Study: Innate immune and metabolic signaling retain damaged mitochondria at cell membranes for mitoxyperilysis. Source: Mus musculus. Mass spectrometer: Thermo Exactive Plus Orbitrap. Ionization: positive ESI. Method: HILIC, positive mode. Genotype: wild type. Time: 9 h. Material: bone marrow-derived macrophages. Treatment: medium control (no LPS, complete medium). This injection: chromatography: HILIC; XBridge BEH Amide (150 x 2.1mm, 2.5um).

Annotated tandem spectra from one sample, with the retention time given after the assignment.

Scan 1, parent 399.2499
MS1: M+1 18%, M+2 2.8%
<55.055, 30> C4H7+,<57.070, 100> C4H9+ (*CCCC),<59.049, 6> C3H7O+,<59.061, 9>,<83.086, 28> C6H11+,<98.984, 19> H4O4P+,<101.096, 38> C6H13O+ (*CCOCCCC),<125.000, 7> C2H6O4P+,<143.011, 15> C2H8O5P+,<199.073, 15> C6H16O5P+,<296.294, 5>
What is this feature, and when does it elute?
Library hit: Tri(butoxyethyl)phosphate; C18H39O7P; [M+H]+; CCCCOCCOP(=O)(OCCOCCCC)OCCOCCCC. Retention 42.1 min.

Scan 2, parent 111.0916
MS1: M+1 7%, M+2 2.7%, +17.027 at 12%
<53.003, 1>,<55.018, 2>,<55.055, 5> C4H7+ loss of C2H4N2,<68.050, 1> C4H6N+ loss of C2H5N,<68.997, 10>,<69.070, 13> C5H9+ loss of CH2N2,<70.065, 15> C4H8N+ loss of C2H3N,<82.053, 1>,<83.049, 1>,<83.060, 2> C4H7N2+ loss of C2H4,<83.086, 2>,<93.070, 2>,<111.092, 100> C6H11N2+ precursor
What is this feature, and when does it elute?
Composition C6H11N2+; not identified further. Retention 22.8 min.

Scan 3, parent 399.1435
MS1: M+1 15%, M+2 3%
<56.050, 12> C3H6N+,<61.011, 5> C2H5S+,<74.060, 6> C3H8NO+,<97.028, 85> C5H5O2+,<102.055, 49> C4H8NO2+,<136.062, 100> C5H6N5+ protonated adenine,<145.032, 5> C6H9O2S+,<250.093, 87> C10H12N5O3+ (*CC1OC(n2cnc3c(N)ncnc32)C(O)C1O)
Annotation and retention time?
C15H22N6O5S, seen as [M+H]+. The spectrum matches S-adenosyl-L-methionine, C[S+](CCC(N)C(=O)[O-])CC1OC(n2cnc3c(N)ncnc32)C(O)C1O (MSI level 2). Retention 23.2 min.

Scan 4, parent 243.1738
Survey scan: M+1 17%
<143.086, 4> C11H11+,<145.101, 4> C11H13+ loss of C6H10O,<147.081, 4> C10H11O+ loss of C7H12,<155.086, 5> C12H11+ loss of C5H12O,<159.117, 6> C12H15+ loss of C5H8O,<161.096, 4> C11H13O+ loss of C6H10,<169.101, 9> C13H13+ loss of C4H10O,<173.096, 4> C12H13O+ loss of C5H10,<173.132, 6> C13H17+ loss of C4H6O,<183.117, 5> C14H15+ loss of C3H8O,<187.112, 4> C13H15O+ loss of C4H8,<197.132, 3> C15H17+ loss of C2H6O,<225.164, 18> C17H21+ loss of H2O,<243.174, 100> C17H23O+ precursor
Identity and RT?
Composition C17H23O+; not identified further. Retention 24.6 min.
Structure candidates, most likely first: 0.06 falcarindiol, C=CC(O)C#CC#CC(O)C=CCCCCCCC as [M+H-H2O]+; 0.05 1,1,4a,6-tetramethyl-2,3,4,9a-tetrahydrofluoren-9-one, Cc1ccc2c(c1)C1(C)CCCC(C)(C)C1C2=O as [M+H]+; 0.89 other

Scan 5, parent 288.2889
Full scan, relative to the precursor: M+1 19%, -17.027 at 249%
<57.070, 38> C4H9+,<83.086, 28> C6H11+,<84.080, 25>,<95.085, 31> C7H11+,<144.089, 29>,<152.191, 29>,<229.844, 29>,<271.263, 100> C17H35O2+ loss of NH3,<282.325, 33>
Which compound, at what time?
Composition C17H38NO2+; not identified further. Retention 25.0 min.

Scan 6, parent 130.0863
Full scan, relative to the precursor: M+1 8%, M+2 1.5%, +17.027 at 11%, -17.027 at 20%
<84.044, 6> C4H6NO+ loss of C2H6O,<86.006, 14>,<88.076, 5> C4H10NO+ loss of C2H2O,<88.112, 5>,<89.060, 100> C4H9O2+ loss of C2H3N
Identity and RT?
Composition C6H12NO2+; not identified further. Retention 43.2 min.

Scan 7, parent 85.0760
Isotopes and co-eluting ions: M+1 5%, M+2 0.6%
<56.050, 3> C3H6N+ loss of CH3N,<57.053, 1>,<57.070, 7>,<58.065, 17> C3H8N+ loss of HCN,<65.039, 1>,<67.054, 11>,<68.050, 32> C4H6N+ loss of NH3,<85.076, 100> C4H9N2+ precursor
Annotation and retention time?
Ion C4H9N2+, likely [M+H]+ of C4H8N2; structure open. Retention 23.8 min.
Structure candidates for C4H8N2 [M+H]+, most likely first: 0.11 4-aminobutanenitrile, N#CCCCN; 0.89 other
